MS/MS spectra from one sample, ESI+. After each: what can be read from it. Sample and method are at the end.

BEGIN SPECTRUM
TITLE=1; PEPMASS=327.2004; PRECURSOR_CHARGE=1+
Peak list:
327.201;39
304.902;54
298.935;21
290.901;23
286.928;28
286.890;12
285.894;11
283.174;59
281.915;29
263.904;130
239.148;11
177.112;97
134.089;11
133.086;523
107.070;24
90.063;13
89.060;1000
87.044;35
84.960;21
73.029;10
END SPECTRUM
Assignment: Best structure, with high confidence: heptaethylene glycol, OCCOCCOCCOCCOCCOCCOCCO (C14H30O8, [M+H]+). Likely class: Organooxygen compounds. Estimated probability 0.97. RT = 0.2 min.
Candidates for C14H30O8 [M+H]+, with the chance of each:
- 97% heptaethylene glycol, OCCOCCOCCOCCOCCOCCOCCO
- 3% other
Annotated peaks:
- 89.060 C4H9O2+
- 177.112 C8H17O4+
- 283.174 C12H27O7+ (C2H4O lost)
- 327.201 C14H31O8+ precursor

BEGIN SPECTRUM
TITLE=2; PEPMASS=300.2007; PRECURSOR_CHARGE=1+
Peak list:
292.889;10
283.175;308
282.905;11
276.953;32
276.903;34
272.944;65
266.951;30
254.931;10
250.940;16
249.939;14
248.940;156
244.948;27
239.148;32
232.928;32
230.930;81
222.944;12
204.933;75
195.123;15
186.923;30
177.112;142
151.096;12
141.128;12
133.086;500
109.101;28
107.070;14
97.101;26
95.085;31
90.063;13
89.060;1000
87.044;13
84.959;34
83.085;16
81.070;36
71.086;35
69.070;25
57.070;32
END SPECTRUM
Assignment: Best structure, with high confidence: Hexaethylene glycol, OCCOCCOCCOCCOCCOCCO (C12H26O7, [M+NH4]+). Likely class: Organooxygen compounds. Estimated probability 0.90. RT = 0.2 min.
Candidates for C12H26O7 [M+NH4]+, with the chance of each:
- 90% Hexaethylene glycol, OCCOCCOCCOCCOCCOCCO
- 10% other
Annotated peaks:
- 89.060 C4H9O2+
- 283.175 C12H27O7+ (NH3 lost)

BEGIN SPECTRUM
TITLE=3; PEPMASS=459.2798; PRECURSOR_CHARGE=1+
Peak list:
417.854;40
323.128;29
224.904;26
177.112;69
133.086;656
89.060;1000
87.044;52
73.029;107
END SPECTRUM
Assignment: Best structure, with high confidence: decaethylene glycol, OCCOCCOCCOCCOCCOCCOCCOCCOCCOCCO (C20H42O11, [M+H]+). Likely class: Organooxygen compounds. Estimated probability 0.92. RT = 0.2 min.
Candidates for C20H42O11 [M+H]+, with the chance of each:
- 92% decaethylene glycol, OCCOCCOCCOCCOCCOCCOCCOCCOCCOCCO
- 8% other
Annotated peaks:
- 73.029 C3H5O2+
- 87.044 C4H7O2+
- 89.060 C4H9O2+
- 177.112 C8H17O4+

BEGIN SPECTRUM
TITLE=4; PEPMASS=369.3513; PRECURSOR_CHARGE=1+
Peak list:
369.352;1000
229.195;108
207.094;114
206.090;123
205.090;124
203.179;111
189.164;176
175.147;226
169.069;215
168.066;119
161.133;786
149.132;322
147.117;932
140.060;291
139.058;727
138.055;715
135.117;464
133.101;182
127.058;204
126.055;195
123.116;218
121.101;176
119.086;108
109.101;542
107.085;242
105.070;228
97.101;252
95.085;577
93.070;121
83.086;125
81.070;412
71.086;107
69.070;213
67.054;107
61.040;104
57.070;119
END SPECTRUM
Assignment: Composition C27H45+; not identified further. Estimated probability 1.00. RT = 0.2 min.
Candidates, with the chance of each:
- 16% Cholesterol, CC(C)CCCC(C)C1CCC2C3CC=C4CC(O)CCC4(C)C3CCC12C as [M+H-H2O]+
- 8% CC(C)CCCC(C)C1CCC2C3CCC4CC(O)CC(O)C4(C)C3CCC12C as [M+H-2H2O]+
- 6% 5alpha-Hydroxycholesterol, CC(C)CCCC(C)C1CCC2C3CCC4(O)CC(O)CCC4(C)C3CCC12C as [M+H-2H2O]+
- 6% CC(C)CCCC(C)C1CCC2C3CC(O)C4=CCCCC4(C)C3CCC12C as [M+H-H2O]+
- 3% CC(C)CCCC(C)C1CCC2C3CC=C4C(O)CCCC4(C)C3CCC12C as [M+H-H2O]+ (in silico)
- 61% other
Annotated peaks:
- 57.070 C4H9+
- 67.054 C5H7+
- 69.070 C5H9+
- 71.086 C5H11+
- 81.070 C6H9+
- 83.086 C6H11+
- 93.070 C7H9+
- 95.085 C7H11+
- 97.101 C7H13+
- 105.070 C8H9+
- 107.085 C8H11+
- 109.101 C8H13+
- 119.086 C9H11+
- 121.101 C9H13+
- 123.116 C9H15+
- 135.117 C10H15+
- 147.117 C11H15+
- 149.132 C11H17+
- 161.133 C12H17+
- 175.147 C13H19+
- 189.164 C14H21+
- 203.179 C15H23+
- 229.195 C17H25+
- 369.352 C27H45+ precursor

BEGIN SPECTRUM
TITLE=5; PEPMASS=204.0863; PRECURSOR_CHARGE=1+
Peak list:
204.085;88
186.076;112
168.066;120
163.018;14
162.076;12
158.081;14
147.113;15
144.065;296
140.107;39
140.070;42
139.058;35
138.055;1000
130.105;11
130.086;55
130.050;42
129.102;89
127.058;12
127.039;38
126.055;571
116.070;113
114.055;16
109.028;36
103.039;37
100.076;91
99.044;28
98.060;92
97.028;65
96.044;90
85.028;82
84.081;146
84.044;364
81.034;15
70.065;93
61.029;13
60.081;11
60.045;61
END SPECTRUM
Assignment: Composition C8H14NO5+; not identified further. Estimated probability 1.00. RT = 0.3 min.
Annotated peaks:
- 60.045 C2H6NO+
- 70.065 C4H8N+
- 84.044 C4H6NO+
- 84.081 C5H10N+
- 85.028 C4H5O2+
- 96.044 C5H6NO+
- 97.028 C5H5O2+
- 98.060 C5H8NO+
- 100.076 C5H10NO+
- 116.070 C5H10NO2+ (C3H4O3 lost)
- 126.055 C6H8NO2+ (C2H6O3 lost)
- 130.050 C5H8NO3+ (C3H6O2 lost)
- 130.086 C6H12NO2+ (C2H2O3 lost)
- 138.055 C7H8NO2+ (CH6O3 lost)
- 140.070 C7H10NO2+ (CH2O2 + H2O lost)
- 144.065 C6H10NO3+ (C2H4O2 lost)
- 168.066 C8H10NO3+ (2 H2O lost)
- 186.076 C8H12NO4+ (H2O lost)
- 204.085 C8H14NO5+ precursor

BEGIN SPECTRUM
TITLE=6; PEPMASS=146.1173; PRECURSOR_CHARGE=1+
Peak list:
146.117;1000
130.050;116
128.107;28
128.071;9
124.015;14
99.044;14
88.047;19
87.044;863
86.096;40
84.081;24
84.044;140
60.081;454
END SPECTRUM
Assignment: Composition C7H16NO2+; not identified further. Estimated probability 1.00. RT = 0.3 min.
Annotated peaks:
- 60.081 C3H10N+ (C4H6O2 lost)
- 84.044 C4H6NO+ (C3H10O lost)
- 86.096 C5H12N+ (C2H4O2 lost)
- 87.044 C4H7O2+ (C3H9N lost)
- 146.117 C7H16NO2+ precursor

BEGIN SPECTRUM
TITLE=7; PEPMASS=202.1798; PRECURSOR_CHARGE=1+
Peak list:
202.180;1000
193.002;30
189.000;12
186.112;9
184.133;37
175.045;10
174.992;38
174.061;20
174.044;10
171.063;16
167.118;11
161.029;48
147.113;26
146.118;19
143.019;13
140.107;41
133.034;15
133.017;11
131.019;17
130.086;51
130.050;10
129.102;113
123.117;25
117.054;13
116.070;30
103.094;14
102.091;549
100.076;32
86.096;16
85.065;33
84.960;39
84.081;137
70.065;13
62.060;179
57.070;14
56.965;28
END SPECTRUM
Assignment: [M+H]+ of C11H23NO2. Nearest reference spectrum 4-Hydroxy-1-(2-hydroxyethyl)-2,2,6,6-tetramethylpiperidine, CC1(C)CC(O)CC(C)(C)N1CCO; the fit is partial, so an isomer is as likely. RT = 0.4 min.
Annotated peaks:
- 57.070 C4H9+
- 62.060 C2H8NO+
- 84.081 C5H10N+
- 85.065 C5H9O+
- 102.091 C5H12NO+
- 123.117 C9H15+ (C2H9NO2 lost)
- 146.118 C7H16NO2+ (C4H8 lost)
- 202.180 C11H24NO2+ precursor

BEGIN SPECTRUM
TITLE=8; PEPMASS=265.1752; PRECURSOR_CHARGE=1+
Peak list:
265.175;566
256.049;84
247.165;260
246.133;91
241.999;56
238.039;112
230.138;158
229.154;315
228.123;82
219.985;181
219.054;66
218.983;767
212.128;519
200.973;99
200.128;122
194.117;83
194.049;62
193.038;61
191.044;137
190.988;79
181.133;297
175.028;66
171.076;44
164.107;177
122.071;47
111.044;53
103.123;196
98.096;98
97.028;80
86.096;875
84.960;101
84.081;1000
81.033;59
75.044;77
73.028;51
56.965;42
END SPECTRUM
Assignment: Likely formula C11H24N2O5 ([M+H]+, ion C11H25N2O5+). Likely class: Organooxygen compounds. Estimated probability 0.97. RT = 0.4 min.
Candidates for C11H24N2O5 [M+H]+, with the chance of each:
- 11% NCCCCCNCC(=O)C(O)C(O)C(O)CO (in silico)
- 3% NCCCCCNC(C=O)C(O)C(O)C(O)CO (in silico)
- 86% other
Annotated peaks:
- 73.028 C3H5O2+
- 75.044 C3H7O2+
- 81.033 C5H5O+
- 84.081 C5H10N+
- 86.096 C5H12N+
- 97.028 C5H5O2+
- 98.096 C6H12N+
- 103.123 C5H15N2+
- 111.044 C6H7O2+
- 164.107 C10H14NO+
- 181.133 C10H17N2O+ (CH8O4 lost)
- 194.117 C11H16NO2+ (H9NO3 lost)
- 200.128 C10H18NO3+ (CH7NO2 lost)
- 212.128 C11H18NO3+ (2 H2O + NH3 lost)
- 229.154 C11H21N2O3+ (2 H2O lost)
- 230.138 C11H20NO4+ (H2O + NH3 lost)
- 247.165 C11H23N2O4+ (H2O lost)
- 265.175 C11H25N2O5+ precursor

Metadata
Source: Homo sapiens
Instrument: Q Exactive
Study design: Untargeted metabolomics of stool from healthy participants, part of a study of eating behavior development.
Clinical group: healthy
Method: C18 RP-UHPLC, Q Exactive, positive mode
Material: stool
Extract: ethanol-water (9:1)
Title: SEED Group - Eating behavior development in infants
